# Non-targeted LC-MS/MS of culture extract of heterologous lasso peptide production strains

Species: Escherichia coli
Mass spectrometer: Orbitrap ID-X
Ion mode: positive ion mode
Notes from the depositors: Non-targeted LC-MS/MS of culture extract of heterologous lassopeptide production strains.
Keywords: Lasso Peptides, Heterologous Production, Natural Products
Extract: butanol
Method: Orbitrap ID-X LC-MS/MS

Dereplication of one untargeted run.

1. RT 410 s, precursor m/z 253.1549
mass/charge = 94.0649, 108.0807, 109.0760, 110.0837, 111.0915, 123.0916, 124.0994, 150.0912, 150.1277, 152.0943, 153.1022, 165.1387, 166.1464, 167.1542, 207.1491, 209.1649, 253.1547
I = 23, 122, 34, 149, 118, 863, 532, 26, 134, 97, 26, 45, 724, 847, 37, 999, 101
assignment = -, C7H10N+ (C6H11NO3 lost), -, -, C6H11N2+ (C7H10O3 lost), C7H11N2+ (C6H10O3 lost), -, -, C10H16N+ (C3H5NO3 lost), -, -, C10H17N2+ (C3H4O3 lost), -, C10H19N2+ (C3H2O3 lost), -, C12H21N2O+ (CO2 lost), C13H21N2O3+ precursor
ID: Likely formula C13H20N2O3 ([M+H]+, ion C13H21N2O3+).

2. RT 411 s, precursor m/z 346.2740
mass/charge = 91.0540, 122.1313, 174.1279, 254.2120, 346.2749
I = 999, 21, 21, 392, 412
assignment = C7H7+, -, -, C15H28NO2+ (C7H8 lost), C22H36NO2+ precursor
ID: Composition C22H36NO2+; not identified further.
Candidates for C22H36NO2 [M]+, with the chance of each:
CC1C(OCC(O)C[N+](C)(C)Cc2ccccc2)C2CCC1C2(C)C, p=0.10
not listed, p=0.90

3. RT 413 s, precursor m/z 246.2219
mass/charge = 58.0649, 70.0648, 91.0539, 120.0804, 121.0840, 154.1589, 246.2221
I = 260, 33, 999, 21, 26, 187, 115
assignment = C3H8N+ (C14H20 lost), -, C7H7+ (C10H21N lost), -, -, C10H20N+ (C7H8 lost), C17H28N+ precursor
ID: Composition C17H28N+; not identified further.

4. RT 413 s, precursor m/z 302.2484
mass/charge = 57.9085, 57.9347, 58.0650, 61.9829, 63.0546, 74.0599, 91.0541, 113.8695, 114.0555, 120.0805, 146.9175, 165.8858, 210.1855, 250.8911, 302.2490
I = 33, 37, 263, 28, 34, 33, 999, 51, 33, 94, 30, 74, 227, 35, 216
assignment = -, -, C3H8N+, -, -, -, C7H7+, -, -, C8H10N+ (C12H22O lost), -, -, C13H24NO+ (C7H8 lost), -, C20H32NO+ precursor
ID: Composition C20H32NO+; not identified further.
Candidates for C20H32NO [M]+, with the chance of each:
C=CC(=O)CCCCCCCC[N+](C)(C)Cc1ccccc1 (in silico), p=0.08
C=CCCCCCCCC(=O)C[N+](C)(C)Cc1ccccc1 (in silico), p=0.05
not listed, p=0.87

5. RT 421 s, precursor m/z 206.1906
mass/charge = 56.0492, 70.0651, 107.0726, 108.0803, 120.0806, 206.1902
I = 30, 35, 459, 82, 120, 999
assignment = C3H6N+ (C11H18 lost), C4H8N+ (C10H16 lost), C7H9N+•, C7H10N+ (C7H14 lost), C8H10N+ (C6H14 lost), C14H24N+ precursor
ID: Likely formula C14H23N ([M+H]+, ion C14H24N+).
Candidates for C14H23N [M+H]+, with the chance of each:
N-heptyl-4-methylaniline, CCCCCCCNc1ccc(C)cc1, p=0.08
4-methyl-N-(5-methylhexyl)aniline, Cc1ccc(NCCCCC(C)C)cc1, p=0.07
not listed, p=0.85
